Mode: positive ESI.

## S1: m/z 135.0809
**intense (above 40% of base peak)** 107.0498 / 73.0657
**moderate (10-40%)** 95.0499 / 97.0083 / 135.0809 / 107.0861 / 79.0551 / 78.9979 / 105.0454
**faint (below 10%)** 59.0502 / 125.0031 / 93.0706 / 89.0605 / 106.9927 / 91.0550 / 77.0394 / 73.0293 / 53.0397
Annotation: The ion is C9H11O+. Confidence 1.00. RT = 11.1 min.
Peaks:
- m/z 59.0502 C3H7O+ (C6H4 lost)
- m/z 77.0394 C6H5+ (C3H6O lost)
- m/z 79.0551 C6H7+ (C3H4O lost)
- m/z 91.0550 C7H7+ (C2H4O lost)
- m/z 93.0706 C7H9+ (C2H2O lost)
- m/z 95.0499 C6H7O+ (C3H4 lost)
- m/z 107.0498 C7H7O+ (C2H4 lost)
- m/z 107.0861 C8H11+ (CO lost)
- m/z 135.0809 C9H11O+ precursor

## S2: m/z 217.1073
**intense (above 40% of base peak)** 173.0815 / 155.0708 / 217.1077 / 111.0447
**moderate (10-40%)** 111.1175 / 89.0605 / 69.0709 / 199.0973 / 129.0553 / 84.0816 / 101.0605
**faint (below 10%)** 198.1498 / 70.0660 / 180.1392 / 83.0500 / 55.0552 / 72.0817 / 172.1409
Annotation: The ion is best explained as C10H17O5+. RT = 10.5 min.
Peaks:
- m/z 55.0552 C4H7+
- m/z 69.0709 C5H9+
- m/z 83.0500 C5H7O+
- m/z 89.0605 C4H9O2+
- m/z 101.0605 C5H9O2+
- m/z 111.0447 C6H7O2+
- m/z 111.1175 C8H15+
- m/z 129.0553 C6H9O3+ (C4H8O2 lost)
- m/z 155.0708 C8H11O3+ (C2H6O2 lost)
- m/z 173.0815 C8H13O4+ (C2H4O lost)
- m/z 199.0973 C10H15O4+ (H2O lost)
- m/z 217.1077 C10H17O5+ precursor

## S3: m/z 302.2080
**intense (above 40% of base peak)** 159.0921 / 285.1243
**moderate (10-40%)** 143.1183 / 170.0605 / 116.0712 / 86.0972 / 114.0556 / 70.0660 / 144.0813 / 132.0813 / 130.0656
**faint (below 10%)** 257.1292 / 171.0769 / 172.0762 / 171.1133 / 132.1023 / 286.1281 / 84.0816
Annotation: C14H28N3O4+; most likely C14H27N3O4 as [M+H]+. No structure assigned. Confidence 0.91. RT = 11.0 min.
Peaks:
- m/z 70.0660 C4H8N+
- m/z 84.0816 C5H10N+
- m/z 86.0972 C5H12N+
- m/z 114.0556 C5H8NO2+
- m/z 116.0712 C5H10NO2+
- m/z 130.0656 C9H8N+
- m/z 132.0813 C9H10N+
- m/z 132.1023 C6H14NO2+
- m/z 143.1183 C7H15N2O+
- m/z 144.0813 C10H10N+
- m/z 159.0921 C10H11N2+
- m/z 171.0769 C7H11N2O3+
- m/z 171.1133 C8H15N2O2+

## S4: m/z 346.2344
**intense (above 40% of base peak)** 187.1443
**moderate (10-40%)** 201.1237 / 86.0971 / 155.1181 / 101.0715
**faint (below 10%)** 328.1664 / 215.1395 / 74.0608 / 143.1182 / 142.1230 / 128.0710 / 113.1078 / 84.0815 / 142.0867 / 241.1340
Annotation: C16H32N3O5+; most likely C16H31N3O5 as [M+H]+. No structure assigned. Confidence 0.97. RT = 10.3 min.
Peaks:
- m/z 74.0608 C3H8NO+
- m/z 86.0971 C5H12N+
- m/z 101.0715 C4H9N2O+
- m/z 128.0710 C6H10NO2+
- m/z 142.1230 C8H16NO+
- m/z 143.1182 C7H15N2O+
- m/z 155.1181 C8H15N2O+
- m/z 187.1443 C9H19N2O2+
- m/z 201.1237 C9H17N2O3+
- m/z 215.1395 C10H19N2O3+

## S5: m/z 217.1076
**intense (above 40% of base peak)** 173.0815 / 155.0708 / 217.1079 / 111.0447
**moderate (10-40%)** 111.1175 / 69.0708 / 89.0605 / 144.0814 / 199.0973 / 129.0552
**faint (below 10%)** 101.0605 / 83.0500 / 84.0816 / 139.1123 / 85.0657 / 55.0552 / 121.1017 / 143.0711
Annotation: Ion formula probably C10H17O5+. Confidence 0.82. RT = 10.8 min.
Peaks:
- m/z 55.0552 C4H7+
- m/z 69.0708 C5H9+
- m/z 83.0500 C5H7O+
- m/z 85.0657 C5H9O+
- m/z 89.0605 C4H9O2+
- m/z 101.0605 C5H9O2+
- m/z 111.0447 C6H7O2+
- m/z 111.1175 C8H15+
- m/z 121.1017 C9H13+ (CH4O5 lost)
- m/z 129.0552 C6H9O3+ (C4H8O2 lost)
- m/z 139.1123 C9H15O+ (CH2O4 lost)
- m/z 155.0708 C8H11O3+ (C2H6O2 lost)
- m/z 173.0815 C8H13O4+ (C2H4O lost)
- m/z 199.0973 C10H15O4+ (H2O lost)
- m/z 217.1079 C10H17O5+ precursor

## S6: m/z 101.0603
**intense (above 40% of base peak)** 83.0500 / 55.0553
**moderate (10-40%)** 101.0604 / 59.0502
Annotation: The ion is C5H9O2+. Class: Lactones. May be an in-source fragment. Confidence 1.00. RT = 10.7 min.
Peaks:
- m/z 55.0553 C4H7+ (CH2O2 lost)
- m/z 59.0502 C3H7O+ (C2H2O lost)
- m/z 83.0500 C5H7O+ (H2O lost)
- m/z 101.0604 C5H9O2+ precursor

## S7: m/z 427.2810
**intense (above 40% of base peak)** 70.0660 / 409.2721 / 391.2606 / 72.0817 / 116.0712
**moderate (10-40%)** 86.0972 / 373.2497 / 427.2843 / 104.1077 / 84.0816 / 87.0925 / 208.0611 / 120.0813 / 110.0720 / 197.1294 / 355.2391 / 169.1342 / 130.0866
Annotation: Ion formula probably C22H39N2O6+. Confidence 0.56. RT = 10.9 min.
Peaks:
- m/z 70.0660 C4H8N+
- m/z 72.0817 C4H10N+
- m/z 84.0816 C5H10N+
- m/z 86.0972 C5H12N+
- m/z 87.0925 C4H11N2+
- m/z 104.1077 C5H14NO+
- m/z 116.0712 C5H10NO2+
- m/z 120.0813 C8H10N+
- m/z 130.0866 C6H12NO2+
- m/z 169.1342 C9H17N2O+
- m/z 197.1294 C10H17N2O2+
- m/z 208.0611 C10H10NO4+
- m/z 355.2391 C22H31N2O2+ (H8O4 lost)
- m/z 373.2497 C22H33N2O3+ (3 H2O lost)
- m/z 391.2606 C22H35N2O4+ (2 H2O lost)
- m/z 409.2721 C22H37N2O5+ (H2O lost)
- m/z 427.2843 C22H39N2O6+ precursor

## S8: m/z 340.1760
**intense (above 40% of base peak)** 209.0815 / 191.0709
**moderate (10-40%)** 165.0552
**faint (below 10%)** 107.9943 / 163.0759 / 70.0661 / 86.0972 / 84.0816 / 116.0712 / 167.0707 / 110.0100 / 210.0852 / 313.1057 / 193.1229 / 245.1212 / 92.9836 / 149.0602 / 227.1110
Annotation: The ion is C17H26NO6+. Confidence 0.94. RT = 10.9 min.
Peaks:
- m/z 70.0661 C4H8N+
- m/z 84.0816 C5H10N+
- m/z 86.0972 C5H12N+
- m/z 107.9943 CH2NO5+
- m/z 163.0759 C10H11O2+
- m/z 165.0552 C9H9O3+
- m/z 191.0709 C11H11O3+
- m/z 209.0815 C11H13O4+

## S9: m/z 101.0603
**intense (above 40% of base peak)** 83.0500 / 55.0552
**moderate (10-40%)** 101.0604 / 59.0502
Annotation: C5H9O2+; most likely C5H8O2 as [M+H]+. No structure assigned. Confidence 0.95. RT = 10.4 min.
Peaks:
- m/z 55.0552 C4H7+ (CH2O2 lost)
- m/z 59.0502 C3H7O+ (C2H2O lost)
- m/z 83.0500 C5H7O+ (H2O lost)
- m/z 101.0604 C5H9O2+ precursor
Candidates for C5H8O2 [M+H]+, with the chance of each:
- 5-valerolactone, O=C1CCCCO1 47%
- pent-2-enoic acid, CCC=CC(=O)O 9%
- 4-ethyloxetan-2-one, CCC1CC(=O)O1 5%
- other 39%

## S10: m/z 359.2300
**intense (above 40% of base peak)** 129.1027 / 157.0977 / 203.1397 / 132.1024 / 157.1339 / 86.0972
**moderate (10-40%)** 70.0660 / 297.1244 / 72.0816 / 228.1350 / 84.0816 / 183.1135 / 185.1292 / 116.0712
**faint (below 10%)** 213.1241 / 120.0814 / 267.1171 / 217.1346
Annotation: C16H31N4O5+; most likely C16H30N4O5 as [M+H]+. No structure assigned. Class: Polypeptides. Confidence 0.98. RT = 10.2 min.
Peaks:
- m/z 70.0660 C4H8N+
- m/z 72.0816 C4H10N+
- m/z 84.0816 C5H10N+
- m/z 86.0972 C5H12N+
- m/z 116.0712 C5H10NO2+
- m/z 120.0814 C8H10N+
- m/z 129.1027 C6H13N2O+
- m/z 132.1024 C6H14NO2+
- m/z 157.0977 C7H13N2O2+
- m/z 157.1339 C8H17N2O+
- m/z 183.1135 C9H15N2O2+
- m/z 185.1292 C9H17N2O2+
- m/z 203.1397 C9H19N2O3+
- m/z 213.1241 C10H17N2O3+
- m/z 217.1346 C13H17N2O+
- m/z 228.1350 C10H18N3O3+
Candidates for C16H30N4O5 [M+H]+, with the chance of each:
- CCC(C)C(NC(=O)C(C)NC(=O)C(NC(=O)CN)C(C)C)C(=O)O (in silico) 13%
- other 87%

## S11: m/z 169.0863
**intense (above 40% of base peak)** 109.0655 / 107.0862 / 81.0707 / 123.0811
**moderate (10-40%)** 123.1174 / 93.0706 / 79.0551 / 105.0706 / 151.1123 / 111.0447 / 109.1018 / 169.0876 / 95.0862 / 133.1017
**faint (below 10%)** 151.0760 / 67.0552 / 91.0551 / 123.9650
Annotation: The ion is C9H13O3+. May be an in-source fragment. Confidence 0.99. RT = 11.0 min.
Peaks:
- m/z 67.0552 C5H7+
- m/z 79.0551 C6H7+ (C3H6O3 lost)
- m/z 81.0707 C6H9+ (C3H4O3 lost)
- m/z 91.0551 C7H7+ (C2H6O3 lost)
- m/z 93.0706 C7H9+ (C2H4O3 lost)
- m/z 95.0862 C7H11+ (C2H2O3 lost)
- m/z 105.0706 C8H9+ (CH2O2 + H2O lost)
- m/z 107.0862 C8H11+ (CH2O3 lost)
- m/z 109.0655 C7H9O+ (C2H4O2 lost)
- m/z 111.0447 C6H7O2+ (C3H6O lost)
- m/z 123.0811 C8H11O+ (CH2O2 lost)
- m/z 151.0760 C9H11O2+ (H2O lost)
- m/z 169.0876 C9H13O3+ precursor

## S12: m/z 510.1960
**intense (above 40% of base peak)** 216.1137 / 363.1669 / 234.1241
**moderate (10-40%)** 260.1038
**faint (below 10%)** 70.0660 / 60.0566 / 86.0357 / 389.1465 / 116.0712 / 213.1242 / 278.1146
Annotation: Unknown. RT = 10.2 min

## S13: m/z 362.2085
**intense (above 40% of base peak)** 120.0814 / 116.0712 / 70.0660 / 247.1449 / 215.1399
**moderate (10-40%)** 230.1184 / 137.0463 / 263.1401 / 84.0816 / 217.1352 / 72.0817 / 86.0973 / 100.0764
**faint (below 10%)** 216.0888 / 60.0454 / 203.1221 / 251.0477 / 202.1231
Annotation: C19H28N3O4+; most likely C19H27N3O4 as [M+H]+. No structure assigned. Class: Carboxylic acids and derivatives. Confidence 0.95. RT = 10.8 min.
Peaks:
- m/z 60.0454 C2H6NO+
- m/z 70.0660 C4H8N+
- m/z 72.0817 C4H10N+
- m/z 84.0816 C5H10N+
- m/z 86.0973 C5H12N+
- m/z 100.0764 C5H10NO+
- m/z 116.0712 C5H10NO2+
- m/z 120.0814 C8H10N+
- m/z 202.1231 C13H16NO+
- m/z 215.1399 C10H19N2O3+
- m/z 217.1352 C13H17N2O+
- m/z 230.1184 C14H16NO2+
- m/z 247.1449 C14H19N2O2+
- m/z 263.1401 C14H19N2O3+ (C5H9NO lost)
Candidates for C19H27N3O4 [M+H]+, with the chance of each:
- NCCCCC(=O)NC(Cc1ccccc1)C(=O)N1CCCC1C(=O)O (in silico) 17%
- Val-Phe-Pro, CC(C)C(N)C(=O)NC(Cc1ccccc1)C(=O)N1CCCC1C(=O)O 4%
- other 79%

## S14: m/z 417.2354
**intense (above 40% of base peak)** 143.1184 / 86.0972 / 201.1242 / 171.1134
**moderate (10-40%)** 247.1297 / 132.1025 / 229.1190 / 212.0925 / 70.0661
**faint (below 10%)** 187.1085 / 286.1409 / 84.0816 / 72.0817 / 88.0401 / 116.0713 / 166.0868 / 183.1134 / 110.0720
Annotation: C18H33N4O7+; most likely C18H32N4O7 as [M+H]+. No structure assigned. Class: Polypeptides. Confidence 0.99. RT = 11.0 min.
Peaks:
- m/z 70.0661 C4H8N+
- m/z 72.0817 C4H10N+
- m/z 84.0816 C5H10N+
- m/z 86.0972 C5H12N+
- m/z 88.0401 C3H6NO2+
- m/z 116.0713 C5H10NO2+
- m/z 132.1025 C6H14NO2+
- m/z 143.1184 C7H15N2O+
- m/z 166.0868 C9H12NO2+
- m/z 171.1134 C8H15N2O2+
- m/z 187.1085 C8H15N2O3+
- m/z 201.1242 C9H17N2O3+
- m/z 212.0925 C10H14NO4+
- m/z 229.1190 C10H17N2O4+
- m/z 247.1297 C10H19N2O5+
- m/z 286.1409 C12H20N3O5+

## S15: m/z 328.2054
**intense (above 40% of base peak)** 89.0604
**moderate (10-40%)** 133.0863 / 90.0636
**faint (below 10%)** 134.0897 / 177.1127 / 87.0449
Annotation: No confident match or formula. RT = 10.9 min

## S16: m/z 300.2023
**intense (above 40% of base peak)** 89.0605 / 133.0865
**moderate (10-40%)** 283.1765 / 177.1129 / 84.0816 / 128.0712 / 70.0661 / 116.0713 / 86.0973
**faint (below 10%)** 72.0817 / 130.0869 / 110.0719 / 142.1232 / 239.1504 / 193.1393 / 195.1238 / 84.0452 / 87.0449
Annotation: C12H26O7, seen as [M+NH4]+; assigned to Hexaethylene glycol, OCCOCCOCCOCCOCCOCCO. Class: Organooxygen compounds. Confidence 0.94. RT = 10.8 min.
Peaks:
- m/z 89.0605 C4H9O2+ from *CCOCCO
- m/z 133.0865 C6H13O3+ from *CCOCCOCCO
- m/z 239.1504 C10H23O6+ from *OCCOCCOCCOCCOCCO
- m/z 283.1765 C12H27O7+ (NH3 lost)
Candidates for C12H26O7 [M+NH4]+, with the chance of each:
- Hexaethylene glycol, OCCOCCOCCOCCOCCOCCO 94%
- other 6%

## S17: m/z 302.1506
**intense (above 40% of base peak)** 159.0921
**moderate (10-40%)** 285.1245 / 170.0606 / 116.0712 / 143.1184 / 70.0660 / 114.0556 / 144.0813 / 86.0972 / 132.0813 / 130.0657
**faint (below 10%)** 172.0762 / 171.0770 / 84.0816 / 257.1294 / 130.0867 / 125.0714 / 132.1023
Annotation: [M+H]+ of C16H19N3O3. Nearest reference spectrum trp-pro, NC(Cc1c[nH]c2ccccc12)C(=O)N1CCCC1C(=O)O; the fit is partial, so an isomer is as likely. Belongs to Organic acids and derivatives > Carboxylic acids and derivatives. RT = 11.0 min.
Peaks:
- m/z 132.0813 C9H10N+
- m/z 144.0813 C10H10N+
- m/z 159.0921 C10H11N2+
- m/z 170.0606 C11H8NO+
- m/z 257.1294 C15H17N2O2+ (CH3NO lost)
- m/z 285.1245 C16H17N2O3+ (NH3 lost)

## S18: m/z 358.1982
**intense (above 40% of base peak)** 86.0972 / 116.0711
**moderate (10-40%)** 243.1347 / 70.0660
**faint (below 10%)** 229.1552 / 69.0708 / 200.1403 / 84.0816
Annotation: C16H28N3O6+; most likely C16H27N3O6 as [M+H]+. No structure assigned. Class: Carboxylic acids and derivatives. Confidence 0.96. RT = 10.8 min.
Peaks:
- m/z 70.0660 C4H8N+
- m/z 86.0972 C5H12N+
- m/z 116.0711 C5H10NO2+
- m/z 229.1552 C11H21N2O3+
- m/z 243.1347 C11H19N2O4+
Candidates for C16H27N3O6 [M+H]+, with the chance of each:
- CCC(C)C(NC(=O)C(CO)NC(C)=O)C(=O)N1CCCC1C(=O)O (in silico) 12%
- other 88%

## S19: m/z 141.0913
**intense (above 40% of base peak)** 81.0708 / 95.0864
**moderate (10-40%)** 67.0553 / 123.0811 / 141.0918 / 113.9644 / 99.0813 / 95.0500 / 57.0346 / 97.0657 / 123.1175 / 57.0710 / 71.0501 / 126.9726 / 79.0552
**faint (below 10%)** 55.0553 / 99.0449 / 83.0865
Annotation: The ion is C8H13O2+. Confidence 1.00. RT = 11.2 min.
Peaks:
- m/z 55.0553 C4H7+ (C4H6O2 lost)
- m/z 57.0346 C3H5O+ (C5H8O lost)
- m/z 57.0710 C4H9+ (C4H4O2 lost)
- m/z 67.0553 C5H7+ (C3H6O2 lost)
- m/z 71.0501 C4H7O+ (C4H6O lost)
- m/z 79.0552 C6H7+ (C2H6O2 lost)
- m/z 81.0708 C6H9+ (C2H4O2 lost)
- m/z 83.0865 C6H11+ (C2H2O2 lost)
- m/z 95.0500 C6H7O+ (C2H6O lost)
- m/z 95.0864 C7H11+ (CH2O2 lost)
- m/z 97.0657 C6H9O+ (C2H4O lost)
- m/z 99.0449 C5H7O2+ (C3H6 lost)
- m/z 99.0813 C6H11O+ (C2H2O lost)
- m/z 123.0811 C8H11O+ (H2O lost)
- m/z 141.0918 C8H13O2+ precursor

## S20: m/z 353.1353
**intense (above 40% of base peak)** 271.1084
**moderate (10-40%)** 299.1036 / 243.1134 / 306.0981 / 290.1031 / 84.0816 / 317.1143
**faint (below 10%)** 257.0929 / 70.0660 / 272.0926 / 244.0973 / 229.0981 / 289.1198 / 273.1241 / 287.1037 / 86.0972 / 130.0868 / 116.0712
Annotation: The ion is C16H21N2O7+. Confidence 0.93. RT = 10.3 min.
Peaks:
- m/z 70.0660 C4H8N+
- m/z 84.0816 C5H10N+
- m/z 229.0981 C13H13N2O2+
- m/z 243.1134 C14H15N2O2+
- m/z 244.0973 C14H14NO3+
- m/z 257.0929 C14H13N2O3+ (C2H8O4 lost)
- m/z 271.1084 C15H15N2O3+ (CH6O4 lost)
- m/z 272.0926 C15H14NO4+ (CH7NO3 lost)
- m/z 273.1241 C15H17N2O3+ (CH4O4 lost)
- m/z 289.1198 C15H17N2O4+ (CH2O2 + H2O lost)
- m/z 290.1031 C15H16NO5+ (CH5NO2 lost)
- m/z 299.1036 C16H15N2O4+ (3 H2O lost)
- m/z 306.0981 C15H16NO6+ (CH5NO lost)
- m/z 317.1143 C16H17N2O5+ (2 H2O lost)

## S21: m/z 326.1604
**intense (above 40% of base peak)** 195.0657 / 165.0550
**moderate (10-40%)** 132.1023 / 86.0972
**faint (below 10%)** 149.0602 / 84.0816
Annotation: Ion formula probably C16H24NO6+. Confidence 0.84. RT = 10.7 min.
Peaks:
- m/z 86.0972 C5H12N+
- m/z 132.1023 C6H14NO2+
- m/z 149.0602 C9H9O2+
- m/z 165.0550 C9H9O3+
- m/z 195.0657 C10H11O4+

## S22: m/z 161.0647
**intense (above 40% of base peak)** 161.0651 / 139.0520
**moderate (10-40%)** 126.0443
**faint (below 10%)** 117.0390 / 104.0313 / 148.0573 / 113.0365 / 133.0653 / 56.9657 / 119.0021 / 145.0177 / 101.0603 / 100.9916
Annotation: Unknown. RT = 10.5 min

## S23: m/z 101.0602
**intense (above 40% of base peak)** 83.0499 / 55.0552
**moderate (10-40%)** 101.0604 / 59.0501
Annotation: The ion is C5H9O2+. Class: Lactones. May be an in-source fragment. Confidence 1.00. RT = 11.0 min.
Peaks:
- m/z 55.0552 C4H7+ (CH2O2 lost)
- m/z 59.0501 C3H7O+ (C2H2O lost)
- m/z 83.0499 C5H7O+ (H2O lost)
- m/z 101.0604 C5H9O2+ precursor

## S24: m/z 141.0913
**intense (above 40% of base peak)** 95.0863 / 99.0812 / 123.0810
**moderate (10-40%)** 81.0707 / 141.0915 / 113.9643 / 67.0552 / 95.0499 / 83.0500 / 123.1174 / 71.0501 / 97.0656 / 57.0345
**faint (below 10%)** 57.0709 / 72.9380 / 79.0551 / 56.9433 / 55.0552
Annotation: C8H13O2+; most likely C8H12O2 as [M+H]+. No structure assigned. Confidence 0.82. RT = 10.6 min.
Peaks:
- m/z 55.0552 C4H7+ (C4H6O2 lost)
- m/z 57.0345 C3H5O+ (C5H8O lost)
- m/z 57.0709 C4H9+ (C4H4O2 lost)
- m/z 67.0552 C5H7+ (C3H6O2 lost)
- m/z 71.0501 C4H7O+ (C4H6O lost)
- m/z 79.0551 C6H7+ (C2H6O2 lost)
- m/z 81.0707 C6H9+ (C2H4O2 lost)
- m/z 83.0500 C5H7O+ (C3H6O lost)
- m/z 95.0499 C6H7O+ (C2H6O lost)
- m/z 95.0863 C7H11+ (CH2O2 lost)
- m/z 97.0656 C6H9O+ (C2H4O lost)
- m/z 99.0812 C6H11O+ (C2H2O lost)
- m/z 123.0810 C8H11O+ (H2O lost)
- m/z 141.0915 C8H13O2+ precursor

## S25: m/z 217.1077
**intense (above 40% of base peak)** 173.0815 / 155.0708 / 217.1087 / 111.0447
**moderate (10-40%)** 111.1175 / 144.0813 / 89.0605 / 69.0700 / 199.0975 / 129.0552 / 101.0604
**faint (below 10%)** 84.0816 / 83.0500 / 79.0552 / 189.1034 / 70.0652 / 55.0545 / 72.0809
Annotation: Ion formula probably C10H17O5+. Confidence 0.82. RT = 11.1 min.
Peaks:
- m/z 55.0545 C4H7+
- m/z 69.0700 C5H9+
- m/z 79.0552 C6H7+
- m/z 83.0500 C5H7O+
- m/z 89.0605 C4H9O2+
- m/z 101.0604 C5H9O2+
- m/z 111.0447 C6H7O2+
- m/z 111.1175 C8H15+
- m/z 129.0552 C6H9O3+ (C4H8O2 lost)
- m/z 155.0708 C8H11O3+ (C2H6O2 lost)
- m/z 173.0815 C8H13O4+ (C2H4O lost)
- m/z 199.0975 C10H15O4+ (H2O lost)
- m/z 217.1087 C10H17O5+ precursor

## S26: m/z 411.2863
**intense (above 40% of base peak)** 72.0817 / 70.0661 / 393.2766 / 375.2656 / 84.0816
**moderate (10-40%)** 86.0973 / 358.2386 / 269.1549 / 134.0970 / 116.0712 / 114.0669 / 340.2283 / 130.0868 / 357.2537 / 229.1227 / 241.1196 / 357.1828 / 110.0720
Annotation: The ion is C22H39N2O5+. Confidence 0.96. RT = 10.7 min.
Peaks:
- m/z 70.0661 C4H8N+
- m/z 72.0817 C4H10N+
- m/z 84.0816 C5H10N+
- m/z 86.0973 C5H12N+
- m/z 116.0712 C5H10NO2+
- m/z 130.0868 C6H12NO2+
- m/z 134.0970 C9H12N+
- m/z 241.1196 C11H17N2O4+
- m/z 340.2283 C22H30NO2+ (H9NO3 lost)
- m/z 358.2386 C22H32NO3+ (2 H2O + NH3 lost)
- m/z 375.2656 C22H35N2O3+ (2 H2O lost)
- m/z 393.2766 C22H37N2O4+ (H2O lost)

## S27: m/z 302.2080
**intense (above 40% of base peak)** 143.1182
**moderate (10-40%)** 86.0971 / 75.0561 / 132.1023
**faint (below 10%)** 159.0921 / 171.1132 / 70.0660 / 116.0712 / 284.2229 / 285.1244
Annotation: C14H28N3O4+; most likely C14H27N3O4 as [M+H]+. No structure assigned. Confidence 0.98. RT = 10.4 min.
Peaks:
- m/z 75.0561 C2H7N2O+
- m/z 86.0971 C5H12N+
- m/z 132.1023 C6H14NO2+
- m/z 143.1182 C7H15N2O+
- m/z 159.0921 C10H11N2+
- m/z 171.1132 C8H15N2O2+
Candidates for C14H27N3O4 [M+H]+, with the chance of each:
- Gly-Ile-Ile, CCC(C)C(NC(=O)C(NC(=O)CN)C(C)CC)C(=O)O 17%
- Gly-Leu-Ile, CCC(C)C(NC(=O)C(CC(C)C)NC(=O)CN)C(=O)O 5%
- Gly-Ile-Leu, CCC(C)C(NC(=O)CN)C(=O)NC(CC(C)C)C(=O)O 4%
- other 74%

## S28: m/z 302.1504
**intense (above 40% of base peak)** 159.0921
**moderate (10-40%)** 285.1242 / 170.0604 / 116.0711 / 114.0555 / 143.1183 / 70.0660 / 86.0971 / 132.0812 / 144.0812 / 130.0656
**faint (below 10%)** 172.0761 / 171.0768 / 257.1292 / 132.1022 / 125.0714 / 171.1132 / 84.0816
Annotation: Tentative: trp-pro (C16H19N3O3, [M+H]+), NC(Cc1c[nH]c2ccccc12)C(=O)N1CCCC1C(=O)O, or a close isomer. Belongs to Organic acids and derivatives > Carboxylic acids and derivatives. RT = 10.7 min.
Peaks:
- m/z 132.0812 C9H10N+
- m/z 144.0812 C10H10N+
- m/z 159.0921 C10H11N2+
- m/z 170.0604 C11H8NO+
- m/z 257.1292 C15H17N2O2+ (CH3NO lost)
- m/z 285.1242 C16H17N2O3+ (NH3 lost)

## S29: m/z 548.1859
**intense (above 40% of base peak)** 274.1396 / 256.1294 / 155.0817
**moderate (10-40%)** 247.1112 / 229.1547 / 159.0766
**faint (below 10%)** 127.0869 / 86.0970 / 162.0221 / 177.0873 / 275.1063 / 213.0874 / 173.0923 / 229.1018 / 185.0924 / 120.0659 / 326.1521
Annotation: No annotation. RT = 10.7 min

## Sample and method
Source given for the study: C57BL/6
Acquired on: Q-Exactive
Study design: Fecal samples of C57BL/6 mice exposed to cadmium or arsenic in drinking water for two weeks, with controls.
Run details: method: nanoLC Q-Exactive positive DDA
Dataset: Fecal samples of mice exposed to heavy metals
